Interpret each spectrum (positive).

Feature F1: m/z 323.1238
strong (>30%): 323.1242 [precursor]
medium (5-30%): 261.1238 [C14H17N2O3+ (CH2O3 lost)] 277.1175 [C14H17N2O4+ (CH2O2 lost)] 279.1343 [C14H19N2O4+ (CO2 lost)] 305.1125 [C15H17N2O5+ (H2O lost)] 305.1500
weak (<5%): 110.0599 [C6H8NO+] 111.0445 [C6H7O2+] 122.0717 124.0763 [C7H10NO+] 157.1004 [C12H13+] 159.0800 [C11H11O+] 176.1074 [C11H14NO+] 233.1285 [C13H17N2O2+ (C2H2O4 lost)] 259.1084 [C14H15N2O3+ (CH2O2 + H2O lost)] 277.1516 278.1056 287.1021 [C15H15N2O4+ (2 H2O lost)] 295.1261 305.0746 306.0963 [C15H16NO6+ (NH3 lost)] 306.1415
Identity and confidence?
Ion formula C15H19N2O6+; adduct and structure open. (p = 0.99). Observed at 1.6 min.

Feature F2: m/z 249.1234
strong (>30%): 187.1232 [C12H15N2+ (CH2O3 lost)] 249.1243 [precursor]
medium (5-30%): 158.0966 [C11H12N+ (C2H5NO3 lost)] 172.0994 [C11H12N2+•] 202.0866 [C12H12NO2+ (CH5NO lost)] 231.1134 [C13H15N2O2+ (H2O lost)]
weak (<5%): 144.0810 [C10H10N+] 161.0715 [C9H9N2O+ (C4H8O2 lost)] 203.1195 205.1331 [C12H17N2O+ (CO2 lost)] 213.1030 [C13H13N2O+ (2 H2O lost)] 231.0778 232.0970 [C13H14NO3+ (NH3 lost)]
Identity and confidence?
Ion formula C13H17N2O3+; adduct and structure open. (p = 1.00). Observed at 1.7 min.

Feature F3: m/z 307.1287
strong (>30%): 307.1296 [precursor]
medium (5-30%): 245.1287 [C14H17N2O2+ (CH2O3 lost)] 289.1174 [C15H17N2O4+ (H2O lost)]
weak (<5%): 161.0594 [C10H9O2+] 161.0961 [C11H13O+] 201.1029 [C12H13N2O+] 218.1185 [C13H16NO2+ (C2H3NO3 lost)] 243.1126 [C14H15N2O2+ (CH2O2 + H2O lost)] 244.0964 [C14H14NO3+ (CH5NO2 lost)] 247.1161 261.0850 261.1229 [C14H17N2O3+ (CH2O2 lost)] 263.1029 [C13H15N2O4+ (C2H4O lost)] 263.1389 [C14H19N2O3+ (CO2 lost)] 263.1829 271.1071 [C15H15N2O3+ (2 H2O lost)] 289.0828 289.1507 290.1024 [C15H16NO5+ (NH3 lost)]
Which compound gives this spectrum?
Ion formula C15H19N2O5+; adduct and structure open. (p = 1.00). Observed at 1.7 min.

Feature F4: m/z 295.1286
strong (>30%): 277.1180 [C14H17N2O4+ (H2O lost)] 295.1294 [precursor]
medium (5-30%): 249.1228 [C13H17N2O3+ (CH2O2 lost)] 259.1084 [C14H15N2O3+ (2 H2O lost)] 277.0822 278.1039
weak (<5%): 123.0796 [C8H11O+] 136.0758 [C8H10NO+] 205.0980 [C11H13N2O2+ (C3H6O3 lost)] 231.1129 [C13H15N2O2+ (CH2O2 + H2O lost)] 232.0967 [C13H14NO3+ (CH5NO2 lost)] 233.1292 [C13H17N2O2+ (CH2O3 lost)] 235.1087 [C12H15N2O3+ (C2H4O2 lost)] 250.1083 [C13H16NO4+ (CH3NO lost)] 251.1394 [C13H19N2O3+ (CO2 lost)] 259.0717 260.0920 [C14H14NO4+ (H2O + NH3 lost)] 277.1487 278.2490
Which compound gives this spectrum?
Ion formula C14H19N2O5+; adduct and structure open. (p = 1.00). Observed at 1.7 min.

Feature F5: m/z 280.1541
strong (>30%): 280.1546 [precursor]
weak (<5%): 134.0967 [C9H12N+] 174.0919 [C11H12NO+] 178.0860 [C10H12NO2+] 194.1173 [C11H16NO2+ (C4H6O2 lost)] 202.1234 [C13H16NO+ (C2H6O3 lost)] 216.1017 [C13H14NO2+ (C2H8O2 lost)] 216.1393 [C14H18NO+ (CH2O2 + H2O lost)] 220.0981 220.1333 [C13H18NO2+ (C2H4O2 lost)] 234.1127 [C13H16NO3+ (C2H6O lost)] 234.1498 [C14H20NO2+ (CH2O2 lost)] 235.1075 236.1639 [C14H22NO2+ (CO2 lost)] 244.0973 252.1240 [C13H18NO4+ (C2H4 lost)] 262.0705 262.1080 262.1459
Which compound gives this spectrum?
Ion formula C15H22NO4+; adduct and structure open. (p = 0.99). Observed at 1.7 min.

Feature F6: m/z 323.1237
strong (>30%): 323.1242 [precursor]
medium (5-30%): 261.1246 [C14H17N2O3+ (CH2O3 lost)] 277.1185 [C14H17N2O4+ (CH2O2 lost)] 287.1014 [C15H15N2O4+ (2 H2O lost)] 305.1131 [C15H17N2O5+ (H2O lost)] 305.1501
weak (<5%): 111.0441 [C6H7O2+] 154.0493 [C7H8NO3+] 213.0905 [C14H13O2+] 216.1008 219.1139 259.1067 [C14H15N2O3+ (CH2O2 + H2O lost)] 260.0924 [C14H14NO4+ (CH5NO2 lost)] 263.1022 [C13H15N2O4+ (C2H4O2 lost)] 273.0869 [C14H13N2O4+ (CH6O2 lost)] 277.0886 279.1327 287.1354 288.0844 305.0784 306.0968 [C15H16NO6+ (NH3 lost)] 321.1695
Identity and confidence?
Ion formula C15H19N2O6+; adduct and structure open. (p = 1.00). Observed at 1.7 min.

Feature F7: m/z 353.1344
strong (>30%): 335.1234 [C16H19N2O6+ (H2O lost)] 353.1347 [precursor]
medium (5-30%): 247.1084 [C13H15N2O3+] 275.1013 289.1169 [C12H19NO7+•] 291.1339 [C15H19N2O4+ (CH2O3 lost)] 307.1279 [C15H19N2O5+ (CH2O2 lost)] 317.1123 [C16H17N2O5+ (2 H2O lost)] 335.0862 335.1614 336.1114
weak (<5%): 110.0602 [C6H8NO+] 124.0756 [C7H10NO+] 157.1017 [C12H13+] 192.1218 218.0802 276.0856 [C14H14NO5+ (C2H7NO2 lost)] 290.1013 [C15H16NO5+ (CH5NO2 lost)] 293.1130 [C14H17N2O5+ (C2H4O2 lost)] 303.0968 [C15H15N2O5+ (CH6O2 lost)] 307.0936 [C14H15N2O6+ (C2H6O lost)] 308.1115
What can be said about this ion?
Tentative composition C16H21N2O7+. (p = 0.60). Observed at 1.7 min.

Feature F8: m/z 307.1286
strong (>30%): 307.1296 [precursor]
medium (5-30%): 245.1289 [C14H17N2O2+ (CH2O3 lost)] 289.1181 [C15H17N2O4+ (H2O lost)]
weak (<5%): 95.0492 [C6H7O+] 137.0605 [C8H9O2+] 199.1115 [C14H15O+] 201.1026 [C12H13N2O+] 217.0980 [C12H13N2O2+ (C3H6O3 lost)] 243.1127 [C14H15N2O2+ (CH2O2 + H2O lost)] 244.0966 [C14H14NO3+ (CH5NO2 lost)] 261.0868 [C13H13N2O4+ (C2H6O lost)] 261.1241 [C14H17N2O3+ (CH2O2 lost)] 263.1393 [C14H19N2O3+ (CO2 lost)] 271.1075 [C15H15N2O3+ (2 H2O lost)] 289.0828 289.1519
What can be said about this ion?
Ion formula C15H19N2O5+; adduct and structure open. (p = 0.99). Observed at 1.7 min.

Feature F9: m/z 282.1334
strong (>30%): 282.1341 [precursor]
medium (5-30%): 149.0963 [C10H13O+] 151.0755 [C9H11O2+] 170.0814 [C8H12NO3+] 178.0862 [C10H12NO2+] 194.1176 [C11H16NO2+ (C3H4O3 lost)] 224.0919 [C11H14NO4+ (C3H6O lost)] 236.1282 [C13H18NO3+ (CH2O2 lost)] 264.0874 264.1184 264.1599
weak (<5%): 126.0548 [C6H8NO2+] 191.1065 [C12H15O2+ (C2H5NO3 lost)] 197.0447 [C9H9O5+ (C5H11N lost)] 218.0822 [C12H12NO3+ (C2H8O2 lost)] 218.1182 [C13H16NO2+ (CH2O2 + H2O lost)] 222.1124 [C12H16NO3+ (C2H4O2 lost)] 236.0920 [C12H14NO4+ (C2H6O lost)] 237.1233 240.1230 [C12H18NO4+ (C2H2O lost)] 246.1317 265.1186
Identity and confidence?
Ion C14H20NO5+, likely [M+H]+ of C14H19NO5; structure open. (p = 0.91). Observed at 1.8 min.
Candidates for C14H19NO5 [M+H]+, with the chance of each: 0.22 CC(=O)C=CC=C(C)C1CNC(C(=O)O)C1CC(=O)O (in silico); 0.78 other

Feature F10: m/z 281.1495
strong (>30%): 281.1505 [precursor]
medium (5-30%): 245.1284 [C14H17N2O2+ (2 H2O lost)] 263.1031 263.1389 [C14H19N2O3+ (H2O lost)]
weak (<5%): 123.0792 161.0961 [C11H13O+] 175.0750 [C11H11O2+] 193.0981 [C10H13N2O2+ (C4H8O2 lost)] 217.0978 [C12H13N2O2+ (C2H8O2 lost)] 218.0811 [C12H12NO3+ (C2H9NO lost)] 219.1128 [C12H15N2O2+ (C2H6O2 lost)] 219.1495 [C13H19N2O+ (CH2O3 lost)] 220.0965 [C12H14NO3+ (C2H7NO lost)] 235.0725 235.1077 [C12H15N2O3+ (C2H6O lost)] 236.0914 [C12H14NO4+ (C2H7N lost)] 245.0923
Best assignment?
Ion formula C14H21N2O4+; adduct and structure open. (p = 0.99). Observed at 1.8 min.
Candidates for C14H20N2O4 [M+H]+, with the chance of each: 0.15 NCCCC(NC(Cc1ccccc1)C(=O)O)C(=O)O; 0.09 2,5-bis(propylamino)terephthalic acid, CCCNc1cc(C(=O)O)c(NCCC)cc1C(=O)O; 0.76 other

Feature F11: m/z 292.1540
strong (>30%): 292.1549 [precursor]
medium (5-30%): 274.1439 [C16H20NO3+ (H2O lost)]
weak (<5%): 96.0811 [C6H10N+] 111.0446 [C6H7O2+] 136.0764 [C8H10NO+] 162.0913 [C10H12NO+] 172.1109 174.1281 [C12H16N+] 228.0658 228.1034 232.1329 [C14H18NO2+ (C2H4O2 lost)] 246.1118 [C14H16NO3+ (C2H6O lost)] 246.1497 [C15H20NO2+ (CH2O2 lost)] 248.1648 [C15H22NO2+ (CO2 lost)] 264.1235 [C14H18NO4+ (C2H4 lost)] 274.0745 274.1108 275.1040 275.1405
Annotation?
Tentative composition C16H22NO4+. (p = 0.59). Observed at 1.8 min.

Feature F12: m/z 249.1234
strong (>30%): 187.1231 [C12H15N2+ (CH2O3 lost)] 249.1240 [precursor]
medium (5-30%): 158.0965 [C11H12N+ (C2H5NO3 lost)] 172.0995 [C11H12N2+•] 202.0861 [C12H12NO2+ (CH5NO lost)] 213.1012 231.1133 [C13H15N2O2+ (H2O lost)]
weak (<5%): 132.0808 [C9H10N+] 144.0808 [C10H10N+] 203.1181 [C12H15N2O+ (CH2O2 lost)] 231.0762 232.0976 [C13H14NO3+ (NH3 lost)]
Annotation?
Ion formula C13H17N2O3+; adduct and structure open. (p = 1.00). Observed at 1.8 min.

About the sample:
Source given for the study: environmental samples
Acquired on: Q Exactive
Sample: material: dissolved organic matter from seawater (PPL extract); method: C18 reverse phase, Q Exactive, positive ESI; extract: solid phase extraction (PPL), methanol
Title: Lab ETNP 2017 and 2018
